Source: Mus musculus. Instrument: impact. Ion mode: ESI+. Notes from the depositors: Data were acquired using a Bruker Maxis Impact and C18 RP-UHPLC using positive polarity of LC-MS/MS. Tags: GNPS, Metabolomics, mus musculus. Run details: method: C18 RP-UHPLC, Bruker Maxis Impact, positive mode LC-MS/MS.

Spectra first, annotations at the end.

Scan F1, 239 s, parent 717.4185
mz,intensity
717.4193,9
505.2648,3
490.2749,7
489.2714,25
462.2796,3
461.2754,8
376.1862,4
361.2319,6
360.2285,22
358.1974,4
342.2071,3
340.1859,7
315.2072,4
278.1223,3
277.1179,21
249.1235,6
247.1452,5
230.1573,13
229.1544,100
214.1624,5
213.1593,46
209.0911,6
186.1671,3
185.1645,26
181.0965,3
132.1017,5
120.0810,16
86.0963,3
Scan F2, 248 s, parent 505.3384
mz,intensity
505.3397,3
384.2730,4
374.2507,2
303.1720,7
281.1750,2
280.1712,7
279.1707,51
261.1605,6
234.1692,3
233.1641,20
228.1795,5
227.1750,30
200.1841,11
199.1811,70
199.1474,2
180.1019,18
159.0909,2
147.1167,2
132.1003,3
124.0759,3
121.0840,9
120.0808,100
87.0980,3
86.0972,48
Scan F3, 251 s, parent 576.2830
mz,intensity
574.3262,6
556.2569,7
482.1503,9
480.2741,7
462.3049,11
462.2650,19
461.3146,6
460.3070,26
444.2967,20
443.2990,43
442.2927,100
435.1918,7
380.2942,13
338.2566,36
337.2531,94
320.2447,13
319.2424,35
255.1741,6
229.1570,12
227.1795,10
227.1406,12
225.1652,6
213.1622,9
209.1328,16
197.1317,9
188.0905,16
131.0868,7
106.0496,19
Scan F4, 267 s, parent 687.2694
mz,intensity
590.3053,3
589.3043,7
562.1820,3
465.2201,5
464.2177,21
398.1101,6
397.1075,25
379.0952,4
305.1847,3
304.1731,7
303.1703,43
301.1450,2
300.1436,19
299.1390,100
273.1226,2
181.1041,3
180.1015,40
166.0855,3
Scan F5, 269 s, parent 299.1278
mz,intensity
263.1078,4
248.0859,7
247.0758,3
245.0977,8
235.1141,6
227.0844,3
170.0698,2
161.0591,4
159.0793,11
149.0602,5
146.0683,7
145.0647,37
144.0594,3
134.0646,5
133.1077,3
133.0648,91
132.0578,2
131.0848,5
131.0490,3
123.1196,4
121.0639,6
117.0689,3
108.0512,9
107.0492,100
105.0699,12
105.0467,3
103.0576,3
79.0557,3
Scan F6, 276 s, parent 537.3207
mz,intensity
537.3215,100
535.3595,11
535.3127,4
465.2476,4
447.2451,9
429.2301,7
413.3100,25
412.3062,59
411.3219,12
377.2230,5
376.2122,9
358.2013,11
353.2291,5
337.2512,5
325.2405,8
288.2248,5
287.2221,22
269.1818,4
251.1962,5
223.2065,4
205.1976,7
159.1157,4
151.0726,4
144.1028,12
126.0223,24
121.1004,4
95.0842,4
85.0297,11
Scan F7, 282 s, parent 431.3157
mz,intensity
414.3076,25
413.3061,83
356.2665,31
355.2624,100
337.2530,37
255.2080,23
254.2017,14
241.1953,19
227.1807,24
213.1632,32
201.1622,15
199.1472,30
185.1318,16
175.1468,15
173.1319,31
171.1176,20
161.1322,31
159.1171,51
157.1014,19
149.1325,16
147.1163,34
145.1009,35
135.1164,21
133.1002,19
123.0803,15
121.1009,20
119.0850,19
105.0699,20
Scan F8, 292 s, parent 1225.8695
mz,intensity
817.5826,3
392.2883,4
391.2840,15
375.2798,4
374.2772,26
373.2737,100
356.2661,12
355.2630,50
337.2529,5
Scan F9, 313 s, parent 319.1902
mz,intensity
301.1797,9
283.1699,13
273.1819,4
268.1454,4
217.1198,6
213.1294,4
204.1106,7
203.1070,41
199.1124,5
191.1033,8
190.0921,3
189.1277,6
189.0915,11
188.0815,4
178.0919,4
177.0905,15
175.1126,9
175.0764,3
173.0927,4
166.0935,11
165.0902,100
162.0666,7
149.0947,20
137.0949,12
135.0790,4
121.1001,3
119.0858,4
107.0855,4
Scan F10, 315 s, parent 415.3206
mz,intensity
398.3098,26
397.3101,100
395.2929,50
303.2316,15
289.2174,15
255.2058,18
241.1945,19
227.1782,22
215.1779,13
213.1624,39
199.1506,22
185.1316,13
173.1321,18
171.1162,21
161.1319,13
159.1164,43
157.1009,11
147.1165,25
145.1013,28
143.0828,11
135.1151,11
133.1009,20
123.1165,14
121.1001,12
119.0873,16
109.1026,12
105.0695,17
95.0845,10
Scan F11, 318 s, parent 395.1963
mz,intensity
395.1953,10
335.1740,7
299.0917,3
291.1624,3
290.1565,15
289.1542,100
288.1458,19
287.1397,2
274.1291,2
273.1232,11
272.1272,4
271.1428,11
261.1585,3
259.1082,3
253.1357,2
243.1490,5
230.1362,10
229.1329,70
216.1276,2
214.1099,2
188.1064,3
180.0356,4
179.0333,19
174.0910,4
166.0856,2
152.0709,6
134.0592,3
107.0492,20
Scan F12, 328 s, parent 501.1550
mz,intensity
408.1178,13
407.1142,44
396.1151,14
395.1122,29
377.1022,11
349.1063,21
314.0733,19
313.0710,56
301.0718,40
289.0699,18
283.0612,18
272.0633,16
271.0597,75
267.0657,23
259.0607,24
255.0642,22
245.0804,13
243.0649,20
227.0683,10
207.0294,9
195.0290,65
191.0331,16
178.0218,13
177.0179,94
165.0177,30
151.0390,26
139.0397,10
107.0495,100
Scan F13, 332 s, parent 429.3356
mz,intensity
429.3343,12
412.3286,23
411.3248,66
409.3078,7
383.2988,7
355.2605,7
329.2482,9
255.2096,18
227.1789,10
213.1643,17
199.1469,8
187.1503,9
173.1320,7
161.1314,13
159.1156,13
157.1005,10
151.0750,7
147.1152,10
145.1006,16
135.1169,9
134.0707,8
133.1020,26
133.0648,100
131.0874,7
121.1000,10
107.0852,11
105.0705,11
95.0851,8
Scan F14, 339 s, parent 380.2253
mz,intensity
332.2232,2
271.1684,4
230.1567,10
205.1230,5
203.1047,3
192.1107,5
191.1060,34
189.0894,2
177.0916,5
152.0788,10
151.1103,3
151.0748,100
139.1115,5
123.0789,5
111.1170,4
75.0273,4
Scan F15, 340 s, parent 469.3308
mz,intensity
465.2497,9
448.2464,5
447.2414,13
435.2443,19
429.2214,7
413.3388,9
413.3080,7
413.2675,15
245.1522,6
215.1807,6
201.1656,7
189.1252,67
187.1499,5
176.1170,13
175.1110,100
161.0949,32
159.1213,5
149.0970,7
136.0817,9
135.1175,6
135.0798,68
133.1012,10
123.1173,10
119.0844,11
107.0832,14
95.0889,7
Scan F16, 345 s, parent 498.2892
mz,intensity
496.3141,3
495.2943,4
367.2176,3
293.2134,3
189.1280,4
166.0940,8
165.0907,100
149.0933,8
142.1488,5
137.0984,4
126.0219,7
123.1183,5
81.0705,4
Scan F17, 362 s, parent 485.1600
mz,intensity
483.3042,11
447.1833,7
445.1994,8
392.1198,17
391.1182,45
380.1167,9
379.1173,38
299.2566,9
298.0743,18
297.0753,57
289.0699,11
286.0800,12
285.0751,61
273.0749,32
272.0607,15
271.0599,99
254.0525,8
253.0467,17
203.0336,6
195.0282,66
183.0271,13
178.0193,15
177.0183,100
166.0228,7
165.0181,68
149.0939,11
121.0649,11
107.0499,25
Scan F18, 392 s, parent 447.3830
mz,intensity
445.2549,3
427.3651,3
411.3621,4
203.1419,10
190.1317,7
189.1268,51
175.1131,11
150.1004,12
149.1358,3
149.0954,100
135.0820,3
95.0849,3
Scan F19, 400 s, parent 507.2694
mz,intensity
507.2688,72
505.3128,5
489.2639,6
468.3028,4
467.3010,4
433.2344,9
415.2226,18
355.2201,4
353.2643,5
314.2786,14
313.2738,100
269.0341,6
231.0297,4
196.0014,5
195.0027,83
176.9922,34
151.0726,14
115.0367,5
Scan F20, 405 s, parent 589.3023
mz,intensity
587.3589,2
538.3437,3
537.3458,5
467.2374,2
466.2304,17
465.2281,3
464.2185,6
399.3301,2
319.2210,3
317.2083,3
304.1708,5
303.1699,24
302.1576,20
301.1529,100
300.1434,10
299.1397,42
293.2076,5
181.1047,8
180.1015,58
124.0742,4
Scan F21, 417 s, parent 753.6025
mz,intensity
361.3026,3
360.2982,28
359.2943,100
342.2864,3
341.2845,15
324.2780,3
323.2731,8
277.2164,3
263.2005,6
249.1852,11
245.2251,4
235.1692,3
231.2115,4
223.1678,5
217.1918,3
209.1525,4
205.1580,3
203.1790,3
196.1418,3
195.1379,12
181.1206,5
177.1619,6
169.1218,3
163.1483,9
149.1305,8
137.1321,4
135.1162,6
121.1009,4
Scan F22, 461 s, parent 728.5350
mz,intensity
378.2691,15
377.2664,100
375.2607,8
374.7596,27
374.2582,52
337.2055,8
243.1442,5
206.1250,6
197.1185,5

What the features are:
F1 (717.4185): Likely formula C36H56N6O9 ([M+H]+, ion C36H57N6O9+).
Peak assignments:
120.0810 C8H10N+
132.1017 C6H14NO2+
185.1645 C10H21N2O+
209.0911 C10H13N2O3+
213.1593 C11H21N2O2+
229.1544 C11H21N2O3+
249.1235 C13H17N2O3+
340.1859 C16H26N3O5+
358.1974 C16H28N3O6+
360.2285 C20H30N3O3+
376.1862 C19H26N3O5+
717.4193 C36H57N6O9+ precursor
F2 (505.3384): Likely formula C27H44N4O5 ([M+H]+, ion C27H45N4O5+). Class: Polypeptides. Confidence 0.96.
Peak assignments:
86.0972 C5H12N+
120.0808 C8H10N+
180.1019 C10H14NO2+
199.1811 C11H23N2O+
227.1750 C12H23N2O2+
233.1641 C14H21N2O+
261.1605 C15H21N2O2+
279.1707 C15H23N2O3+
505.3397 C27H45N4O5+ precursor
F3 (576.2830): Likely formula C27H45NO10S ([M+H]+, ion C27H46NO10S+). Class: Steroids and steroid derivatives.
Structure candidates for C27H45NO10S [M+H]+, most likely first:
7% CC(CCC(=O)NC(CO)C(=O)O)C1CCC2C3C(O)CC4CC(OS(=O)(=O)O)CCC4(C)C3CC(O)C12C (in silico)
3% CC(CCC(=O)NC(CO)C(=O)O)C1CCC2C3C(OS(=O)(=O)O)CC4CC(O)CCC4(C)C3CC(O)C12C (in silico)
90% other
Peak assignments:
106.0496 C3H8NO3+
188.0905 C8H14NO4+
197.1317 C15H17+
209.1328 C16H17+
227.1795 C17H23+
255.1741 C18H23O+
319.2424 C24H31+
337.2531 C24H33O+
380.2942 C26H38NO+
442.2927 C24H42O7+•
460.3070 C24H46NO5S+
462.2650 C26H40NO4S+
462.3049 C23H44NO8+
F4 (687.2694): No confident match or formula.
F5 (299.1278): Level 2: Enterolactone | C18H18O4 | [M+H]+ | O=C1OCC(Cc2cccc(O)c2)C1Cc1cccc(O)c1.
Peak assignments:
105.0699 C8H9+
107.0492 C7H7O+
121.0639 C8H9O+
131.0490 C9H7O+
133.0648 C9H9O+
145.0647 C10H9O+
149.0602 C9H9O2+
159.0793 C11H11O+
161.0591 C10H9O2+
F6 (537.3207): Likely formula C25H48N2O8S ([M+H]+, ion C25H49N2O8S+). Class: Fatty Acyls. Confidence 0.91.
Structure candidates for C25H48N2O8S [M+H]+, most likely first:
22% C[N+](C)(C)CC(CC(=O)[O-])OC(=O)CCCCCCCCCCCCCCC(=O)NCCS(=O)(=O)O (in silico)
78% other
Peak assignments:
121.1004 C9H13+
126.0223 C2H8NO3S+
159.1157 C12H15+
251.1962 C11H27N2O4+
287.2221 C16H31O4+
325.2405 C22H31NO+•
353.2291 C15H33N2O7+
411.3219 C23H43N2O4+
412.3062 C23H42NO5+
429.2301 C22H37O6S+
447.2451 C25H37NO4S+•
537.3215 C25H49N2O8S+ precursor
F7 (431.3157): The ion is C27H43O4+. Class: Steroids and steroid derivatives.
Peak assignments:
105.0699 C8H9+
119.0850 C9H11+
121.1009 C9H13+
123.0803 C8H11O+
133.1002 C10H13+
135.1164 C10H15+
145.1009 C11H13+
147.1163 C11H15+
149.1325 C11H17+
157.1014 C12H13+
159.1171 C12H15+
161.1322 C12H17+
173.1319 C13H17+
185.1318 C14H17+
199.1472 C15H19+
213.1632 C16H21+
241.1953 C18H25+
254.2017 C19H26+•
337.2530 C24H33O+
355.2624 C24H35O2+
413.3061 C27H41O3+
F8 (1225.8695): No annotation.
F9 (319.1902): Likely formula C19H26O4 ([M+H]+, ion C19H27O4+). Confidence 0.95.
Peak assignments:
137.0949 C9H13O+
165.0902 C10H13O2+
177.0905 C11H13O2+
189.0915 C12H13O2+
189.1277 C13H17O+
203.1070 C13H15O2+
283.1699 C19H23O2+
301.1797 C19H25O3+
F10 (415.3206): trihydroxycholestanoic acid, C27H46O5, [M+H-2H2O]+, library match (level 2). SMILES C(=O)(O)C(C)CCCC(C)C1CCC2C3C(O)CC4CC(O)CCC4(C)C3CC(O)C12C. (Steroids and steroid derivatives).
Peak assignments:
95.0845 C7H11+
105.0695 C8H9+
121.1001 C9H13+
123.1165 C9H15+
133.1009 C10H13+
145.1013 C11H13+
147.1165 C11H15+
157.1009 C12H13+
159.1164 C12H15+
161.1319 C12H17+
171.1162 C13H15+
173.1321 C13H17+
185.1316 C14H17+
227.1782 C17H23+
241.1945 C18H25+
303.2316 C20H31O2+
397.3101 C27H41O2+
F11 (395.1963): Likely formula C23H26N2O4 ([M+H]+, ion C23H27N2O4+). Confidence 0.93.
Peak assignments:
107.0492 C7H7O+
152.0709 C8H10NO2+
179.0333 C9H7O4+
229.1329 C14H17N2O+
243.1490 C15H19N2O+
271.1428 C16H19N2O2+
273.1232 C15H17N2O3+
288.1458 C16H20N2O3+•
289.1542 C16H21N2O3+
335.1740 C21H23N2O2+
395.1953 C23H27N2O4+ precursor
F12 (501.1550): Likely formula C29H24O8 ([M+H]+, ion C29H25O8+). Class: Diarylheptanoids. Confidence 0.95.
Structure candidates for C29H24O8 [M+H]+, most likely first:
13% gericudranin D, O=C1c2c(O)c(Cc3ccc(O)cc3)c(O)c(Cc3ccc(O)cc3)c2OC(c2ccc(O)cc2)C1O
87% other
Peak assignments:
107.0495 C7H7O+
139.0397 C7H7O3+
151.0390 C8H7O3+
165.0177 C8H5O4+
177.0179 C9H5O4+
191.0331 C10H7O4+
195.0290 C9H7O5+
207.0294 C10H7O5+
243.0649 C14H11O4+
245.0804 C14H13O4+
255.0642 C15H11O4+
259.0607 C14H11O5+
267.0657 C16H11O4+
271.0597 C15H11O5+
289.0699 C15H13O6+
313.0710 C17H13O6+
349.1063 C21H17O5+
377.1022 C22H17O6+
395.1122 C22H19O7+
F13 (429.3356): The ion is C28H45O3+. Confidence 0.96.
Peak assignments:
95.0851 C7H11+
105.0705 C8H9+
107.0852 C8H11+
121.1000 C9H13+
133.0648 C9H9O+
135.1169 C10H15+
145.1006 C11H13+
151.0750 C9H11O2+
157.1005 C12H13+
161.1314 C12H17+
173.1320 C13H17+
199.1469 C15H19+
213.1643 C16H21+
227.1789 C17H23+
255.2096 C19H27+
329.2482 C22H33O2+
411.3248 C28H43O2+
429.3343 C28H45O3+ precursor
F14 (380.2253): Likely formula C21H33NO3S ([M+H]+, ion C21H34NO3S+). Class: Benzopyrans. Confidence 0.91.
Structure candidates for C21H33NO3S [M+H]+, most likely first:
20% CSCCNC(=O)C(C)CCCC1(C)CCc2cc(O)c(C)c(C)c2O1 (in silico)
80% other
Peak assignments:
139.1115 C9H15O+
151.0748 C9H11O2+
177.0916 C11H13O2+
191.1060 C12H15O2+
230.1567 C12H24NOS+
271.1684 C18H23O2+
F15 (469.3308): The ion is C30H45O4+. Confidence 0.92.
Peak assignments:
119.0844 C9H11+
123.1173 C9H15+
133.1012 C10H13+
135.0798 C9H11O+
135.1175 C10H15+
161.0949 C11H13O+
175.1110 C12H15O+
245.1522 C16H21O2+
413.2675 C26H37O4+
413.3388 C28H45O2+
F16 (498.2892): The ion is C26H44NO6S+. Class: Prenol lipids.
Peak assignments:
81.0705 C6H9+
126.0219 C2H8NO3S+
165.0907 C10H13O2+
F17 (485.1600): Likely formula C29H24O7 ([M+H]+, ion C29H25O7+).
Peak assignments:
107.0499 C7H7O+
121.0649 C8H9O+
165.0181 C8H5O4+
177.0183 C9H5O4+
195.0282 C9H7O5+
203.0336 C11H7O4+
271.0599 C15H11O5+
273.0749 C15H13O5+
285.0751 C16H13O5+
289.0699 C15H13O6+
297.0753 C17H13O5+
379.1173 C22H19O6+
391.1182 C23H19O6+
F18 (447.3830): Likely formula C29H50O3 ([M+H]+, ion C29H51O3+). Class: Prenol lipids. Confidence 0.96.
Structure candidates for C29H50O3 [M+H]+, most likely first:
7% 13-hydroxy-alpha-tocopherol, Cc1c(C)c2c(c(C)c1O)CCC(C)(CCCC(C)CCCC(C)CCCC(C)CO)O2
5% Cc1c(C)c2c(c(C)c1O)CCC(C)(CCCC(C)CCCC(C)CCCC(C)(C)O)O2
3% Tocopherylquinone, CC1=C(C)C(=O)C(CCC(C)(O)CCCC(C)CCCC(C)CCCC(C)C)=C(C)C1=O
85% other
Peak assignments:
149.0954 C10H13O+
189.1268 C13H17O+
203.1419 C14H19O+
F19 (507.2694): Lipid LPG 16:0 (C22H45O9P, [M+Na]+); chains and positions are not fixed.
Peak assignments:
115.0367 C3H8NaO3+
151.0726 C7H12NaO2+
176.9922 C3H7NaO5P+
195.0027 C3H9NaO6P+
313.2738 C19H37O3+
353.2643 C19H38NaO4+
433.2344 C21H38O7P+
507.2688 C22H45NaO9P+ precursor
F20 (589.3023): Likely formula C33H40N4O6 ([M+H]+, ion C33H41N4O6+). Class: Tetrapyrroles and derivatives. Confidence 0.98.
Structure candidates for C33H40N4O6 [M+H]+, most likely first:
30% C=CC1=C(C)C(Cc2[nH]c(Cc3[nH]c(CC4NC(=O)C(C)=C4C=C)c(C)c3CCC(=O)O)c(CCC(=O)O)c2C)NC1=O
70% other
Peak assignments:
180.1015 C10H14NO2+
293.2076 C13H29N2O5+
299.1397 C17H19N2O3+
301.1529 C17H21N2O3+
303.1699 C17H23N2O3+
464.2185 C26H30N3O5+
F21 (753.6025): The ion is C48H81O6+. Confidence 1.00.
Peak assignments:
135.1162 C10H15+
137.1321 C10H17+
163.1483 C12H19+
195.1379 C12H19O2+
209.1525 C13H21O2+
223.1678 C14H23O2+
249.1852 C16H25O2+
263.2005 C17H27O2+
323.2731 C24H35+
341.2845 C24H37O+
359.2943 C24H39O2+
F22 (728.5350): Unassigned.
